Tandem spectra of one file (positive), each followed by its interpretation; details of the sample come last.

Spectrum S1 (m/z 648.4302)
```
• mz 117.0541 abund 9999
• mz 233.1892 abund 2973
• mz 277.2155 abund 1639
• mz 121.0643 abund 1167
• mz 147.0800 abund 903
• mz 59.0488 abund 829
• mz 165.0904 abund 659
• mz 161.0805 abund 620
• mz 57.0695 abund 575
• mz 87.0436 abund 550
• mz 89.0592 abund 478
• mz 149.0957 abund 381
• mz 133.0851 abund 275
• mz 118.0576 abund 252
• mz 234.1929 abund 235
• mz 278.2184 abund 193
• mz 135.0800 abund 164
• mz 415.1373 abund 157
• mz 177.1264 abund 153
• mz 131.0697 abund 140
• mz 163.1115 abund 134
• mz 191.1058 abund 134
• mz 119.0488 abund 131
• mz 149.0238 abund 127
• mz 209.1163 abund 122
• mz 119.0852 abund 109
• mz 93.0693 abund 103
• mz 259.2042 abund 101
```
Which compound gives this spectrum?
C33H62NO11+; most likely C33H58O11 as [M+NH4]+. No structure assigned. Class: Benzene and substituted derivatives. Confidence 1.00. Elutes at 19.6 min.
Peaks: 57.0695: C4H9+ | 59.0488: C3H7O+ | 87.0436: C4H7O2+ | 89.0592: C4H9O2+ | 117.0541: C5H9O3+ | 121.0643: C8H9O+ | 147.0800: C10H11O+ | 161.0805: C7H13O4+ | 165.0904: C10H13O2+ | 233.1892: C16H25O+ | 277.2155: C18H29O2+
Ranked candidates for C33H58O11 [M+NH4]+: COC(=O)COCCOCCOCCOCCOCCOCCOCCOCCOc1ccc(C(C)(C)CC(C)(C)C)cc1 (in silico) (19%) | CCCCCCCCc1ccc(OCCOCCOCCOCCOCCOCCOCCOCCOCC(=O)OC)cc1 (4%) | other (77%)

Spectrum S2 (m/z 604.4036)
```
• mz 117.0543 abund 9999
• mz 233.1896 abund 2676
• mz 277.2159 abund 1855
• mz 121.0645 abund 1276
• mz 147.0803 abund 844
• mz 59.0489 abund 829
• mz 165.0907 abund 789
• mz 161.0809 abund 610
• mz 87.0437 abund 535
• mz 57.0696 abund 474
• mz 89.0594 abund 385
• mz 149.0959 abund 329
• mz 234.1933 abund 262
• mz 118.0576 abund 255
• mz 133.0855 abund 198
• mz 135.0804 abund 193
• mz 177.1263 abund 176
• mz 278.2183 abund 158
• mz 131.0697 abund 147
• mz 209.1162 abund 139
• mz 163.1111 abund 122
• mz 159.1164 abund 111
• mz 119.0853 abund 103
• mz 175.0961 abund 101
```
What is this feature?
C31H58NO10+; most likely C31H54O10 as [M+NH4]+. No structure assigned. Confidence 1.00. Elutes at 19.6 min.
Peaks: 57.0696: C4H9+ | 59.0489: C3H7O+ | 87.0437: C4H7O2+ | 117.0543: C5H9O3+ | 121.0645: C8H9O+ | 147.0803: C10H11O+ | 161.0809: C7H13O4+ | 165.0907: C10H13O2+ | 233.1896: C16H25O+ | 277.2159: C18H29O2+
Ranked candidates for C31H54O10 [M+NH4]+: COC(=O)COCCOCCOCCOCCOCCOCCOCCOc1ccc(C(C)(C)CC(C)(C)C)cc1 (in silico) (17%) | CCCCCCCCc1ccc(OCCOCCOCCOCCOCCOCCOCCOCC(=O)OC)cc1 (10%) | other (73%)

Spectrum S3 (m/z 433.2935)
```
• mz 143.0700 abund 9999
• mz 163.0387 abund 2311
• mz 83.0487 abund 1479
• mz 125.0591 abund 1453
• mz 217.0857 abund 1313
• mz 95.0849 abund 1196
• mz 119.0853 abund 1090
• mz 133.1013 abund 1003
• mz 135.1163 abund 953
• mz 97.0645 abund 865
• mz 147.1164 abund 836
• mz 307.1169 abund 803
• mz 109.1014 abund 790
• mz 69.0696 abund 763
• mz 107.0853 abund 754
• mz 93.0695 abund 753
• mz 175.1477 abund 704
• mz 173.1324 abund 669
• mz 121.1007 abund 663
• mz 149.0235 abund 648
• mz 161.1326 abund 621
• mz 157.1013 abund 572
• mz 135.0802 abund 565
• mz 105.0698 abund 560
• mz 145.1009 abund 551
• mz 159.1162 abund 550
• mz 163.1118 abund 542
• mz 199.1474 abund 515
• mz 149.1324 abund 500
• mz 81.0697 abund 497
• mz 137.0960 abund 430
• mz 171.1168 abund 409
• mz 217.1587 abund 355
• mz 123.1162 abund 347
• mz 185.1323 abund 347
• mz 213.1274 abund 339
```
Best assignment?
Tentative composition C26H41O5+. Confidence 0.78. Elutes at 19.6 min.
Peaks: 69.0696: C5H9+ | 81.0697: C6H9+ | 83.0487: C5H7O+ | 93.0695: C7H9+ | 95.0849: C7H11+ | 97.0645: C6H9O+ | 105.0698: C8H9+ | 107.0853: C8H11+ | 109.1014: C8H13+ | 119.0853: C9H11+ | 121.1007: C9H13+ | 125.0591: C7H9O2+ | 133.1013: C10H13+ | 135.0802: C9H11O+ | 135.1163: C10H15+ | 137.0960: C9H13O+ | 143.0700: C7H11O3+ | 145.1009: C11H13+ | 147.1164: C11H15+ | 149.0235: C8H5O3+ | 149.1324: C11H17+ | 157.1013: C12H13+ | 159.1162: C12H15+ | 161.1326: C12H17+ | 163.0387: C9H7O3+ | 163.1118: C11H15O+ | 171.1168: C13H15+ | 173.1324: C13H17+ | 175.1477: C13H19+ | 199.1474: C15H19+ | 217.0857: C13H13O3+

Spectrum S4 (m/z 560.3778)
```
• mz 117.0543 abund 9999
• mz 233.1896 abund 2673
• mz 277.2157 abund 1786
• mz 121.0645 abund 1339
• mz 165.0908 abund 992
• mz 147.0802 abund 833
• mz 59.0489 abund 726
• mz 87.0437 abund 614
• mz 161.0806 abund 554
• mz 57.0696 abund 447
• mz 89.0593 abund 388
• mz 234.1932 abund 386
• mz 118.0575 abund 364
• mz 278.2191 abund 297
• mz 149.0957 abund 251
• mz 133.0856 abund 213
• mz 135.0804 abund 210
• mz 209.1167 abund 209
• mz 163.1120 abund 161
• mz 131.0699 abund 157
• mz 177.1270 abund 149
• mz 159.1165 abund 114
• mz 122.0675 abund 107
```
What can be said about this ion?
C29H54NO9+; most likely C29H50O9 as [M+NH4]+. No structure assigned. Confidence 0.98. Elutes at 19.7 min.
Peaks: 57.0696: C4H9+ | 59.0489: C3H7O+ | 87.0437: C4H7O2+ | 117.0543: C5H9O3+ | 121.0645: C8H9O+ | 147.0802: C10H11O+ | 161.0806: C7H13O4+ | 165.0908: C10H13O2+ | 233.1896: C16H25O+ | 277.2157: C18H29O2+
Ranked candidates for C29H50O9 [M+NH4]+: COC(=O)COCCOCCOCCOCCOCCOCCOc1ccc(C(C)(C)CC(C)(C)C)cc1 (in silico) (22%) | CCCCCCCCc1ccc(OCCOCCOCCOCCOCCOCCOCC(=O)OC)cc1 (4%) | other (74%)

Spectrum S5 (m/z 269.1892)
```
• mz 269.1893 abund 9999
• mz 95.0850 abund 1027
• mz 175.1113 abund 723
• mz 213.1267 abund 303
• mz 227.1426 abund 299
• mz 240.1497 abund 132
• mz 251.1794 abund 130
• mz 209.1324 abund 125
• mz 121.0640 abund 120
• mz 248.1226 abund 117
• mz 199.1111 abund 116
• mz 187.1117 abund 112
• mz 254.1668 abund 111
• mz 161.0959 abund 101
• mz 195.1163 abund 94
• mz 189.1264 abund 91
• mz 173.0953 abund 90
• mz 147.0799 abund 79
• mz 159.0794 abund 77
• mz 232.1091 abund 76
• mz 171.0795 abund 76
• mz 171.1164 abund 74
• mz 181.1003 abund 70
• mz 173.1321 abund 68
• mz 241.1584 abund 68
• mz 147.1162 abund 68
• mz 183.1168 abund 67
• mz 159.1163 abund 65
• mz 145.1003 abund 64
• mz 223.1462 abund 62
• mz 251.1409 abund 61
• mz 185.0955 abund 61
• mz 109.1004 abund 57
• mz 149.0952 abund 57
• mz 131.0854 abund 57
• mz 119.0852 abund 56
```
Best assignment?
Ion formula C19H25O+; adduct and structure open. Confidence 1.00. Elutes at 19.7 min.
Peaks: 95.0850: C7H11+ | 109.1004: C8H13+ | 119.0852: C9H11+ | 121.0640: C8H9O+ | 131.0854: C10H11+ | 145.1003: C11H13+ | 147.0799: C10H11O+ | 147.1162: C11H15+ | 149.0952: C10H13O+ | 159.0794: C11H11O+ | 159.1163: C12H15+ | 161.0959: C11H13O+ | 171.0795: C12H11O+ loss of C7H14 | 171.1164: C13H15+ loss of C6H10O | 173.0953: C12H13O+ loss of C7H12 | 173.1321: C13H17+ loss of C6H8O | 175.1113: C12H15O+ loss of C7H10 | 181.1003: C14H13+ loss of C5H12O | 183.1168: C14H15+ loss of C5H10O | 185.0955: C13H13O+ loss of C6H12 | 187.1117: C13H15O+ loss of C6H10 | 189.1264: C13H17O+ loss of C6H8 | 195.1163: C15H15+ loss of C4H10O | 199.1111: C14H15O+ loss of C5H10 | 209.1324: C16H17+ loss of C3H8O | 213.1267: C15H17O+ loss of C4H8 | 227.1426: C16H19O+ loss of C3H6 | 240.1497: C17H20O+• | 241.1584: C17H21O+ loss of C2H4 | 251.1794: C19H23+ loss of H2O | 269.1893: precursor

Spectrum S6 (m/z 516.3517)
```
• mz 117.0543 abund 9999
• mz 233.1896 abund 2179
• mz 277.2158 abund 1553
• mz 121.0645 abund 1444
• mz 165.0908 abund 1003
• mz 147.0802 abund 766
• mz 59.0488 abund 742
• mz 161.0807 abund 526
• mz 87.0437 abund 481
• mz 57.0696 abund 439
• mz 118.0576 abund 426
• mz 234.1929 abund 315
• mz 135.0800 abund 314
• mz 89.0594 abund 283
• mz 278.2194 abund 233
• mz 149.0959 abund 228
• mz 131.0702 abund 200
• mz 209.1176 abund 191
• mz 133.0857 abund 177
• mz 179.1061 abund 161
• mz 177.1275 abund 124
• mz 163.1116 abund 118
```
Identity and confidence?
C27H50NO8+; most likely C27H46O8 as [M+NH4]+. No structure assigned. Class: Benzene and substituted derivatives. Confidence 0.98. Elutes at 19.7 min.
Peaks: 57.0696: C4H9+ | 59.0488: C3H7O+ | 87.0437: C4H7O2+ | 117.0543: C5H9O3+ | 121.0645: C8H9O+ | 147.0802: C10H11O+ | 161.0807: C7H13O4+ | 165.0908: C10H13O2+ | 233.1896: C16H25O+ | 277.2158: C18H29O2+
Ranked candidates for C27H46O8 [M+NH4]+: COC(=O)COCCOCCOCCOCCOCCOc1ccc(C(C)(C)CC(C)(C)C)cc1 (in silico) (23%) | other (77%)

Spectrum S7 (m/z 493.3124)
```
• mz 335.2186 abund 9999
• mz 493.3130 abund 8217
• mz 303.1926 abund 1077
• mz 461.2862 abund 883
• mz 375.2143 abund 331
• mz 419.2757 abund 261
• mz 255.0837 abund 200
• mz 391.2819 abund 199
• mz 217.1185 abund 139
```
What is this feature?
C26H46NaO7+; most likely C26H46O7 as [M+Na]+. No structure assigned. Confidence 0.98. Elutes at 19.7 min.
Peaks: 303.1926: C17H28NaO3+ | 335.2186: C18H32NaO4+ | 461.2862: C25H42NaO6+ loss of CH4O | 493.3130: precursor

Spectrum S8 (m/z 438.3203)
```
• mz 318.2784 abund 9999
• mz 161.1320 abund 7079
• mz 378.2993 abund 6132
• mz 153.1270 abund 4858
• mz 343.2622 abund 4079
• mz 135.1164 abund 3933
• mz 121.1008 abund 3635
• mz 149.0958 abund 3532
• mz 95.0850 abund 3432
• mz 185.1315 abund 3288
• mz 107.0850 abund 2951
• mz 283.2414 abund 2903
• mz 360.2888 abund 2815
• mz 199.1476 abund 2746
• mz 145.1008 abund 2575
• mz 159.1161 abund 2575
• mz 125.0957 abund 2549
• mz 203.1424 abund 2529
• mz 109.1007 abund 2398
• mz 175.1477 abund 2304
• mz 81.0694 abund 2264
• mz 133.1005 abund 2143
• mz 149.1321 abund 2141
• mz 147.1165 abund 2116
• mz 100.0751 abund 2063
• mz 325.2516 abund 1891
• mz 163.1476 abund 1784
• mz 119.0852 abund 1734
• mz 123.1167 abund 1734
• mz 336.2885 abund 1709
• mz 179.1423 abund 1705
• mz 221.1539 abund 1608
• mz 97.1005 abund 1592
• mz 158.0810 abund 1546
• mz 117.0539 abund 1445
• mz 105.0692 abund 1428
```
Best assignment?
Ion formula C25H44NO5+; adduct and structure open. Confidence 1.00. Elutes at 19.7 min.
Peaks: 81.0694: C6H9+ | 95.0850: C7H11+ | 97.1005: C7H13+ | 100.0751: C5H10NO+ | 105.0692: C8H9+ | 107.0850: C8H11+ | 109.1007: C8H13+ | 117.0539: C5H9O3+ | 119.0852: C9H11+ | 121.1008: C9H13+ | 123.1167: C9H15+ | 125.0957: C8H13O+ | 133.1005: C10H13+ | 135.1164: C10H15+ | 145.1008: C11H13+ | 147.1165: C11H15+ | 149.0958: C10H13O+ | 149.1321: C11H17+ | 153.1270: C10H17O+ | 158.0810: C7H12NO3+ | 159.1161: C12H15+ | 161.1320: C12H17+ | 163.1476: C12H19+ | 175.1477: C13H19+ | 179.1423: C12H19O+ | 185.1315: C14H17+ | 199.1476: C15H19+ | 203.1424: C14H19O+ | 221.1539: C14H21O2+ | 318.2784: C21H36NO+ | 325.2516: C23H33O+ | 336.2885: C21H38NO2+ | 343.2622: C23H35O2+ loss of C2H9NO3 | 360.2888: C23H38NO2+ loss of C2H6O3 | 378.2993: C23H40NO3+ loss of C2H4O2

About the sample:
Source given for the study: environmental samples
MS platform: Q Exactive
Preparation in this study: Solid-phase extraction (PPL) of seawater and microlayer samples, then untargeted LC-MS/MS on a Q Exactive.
Sample metadata: material: dissolved organic matter; setting: seaspray mesocosm; extract: solid-phase extraction (PPL)
Study: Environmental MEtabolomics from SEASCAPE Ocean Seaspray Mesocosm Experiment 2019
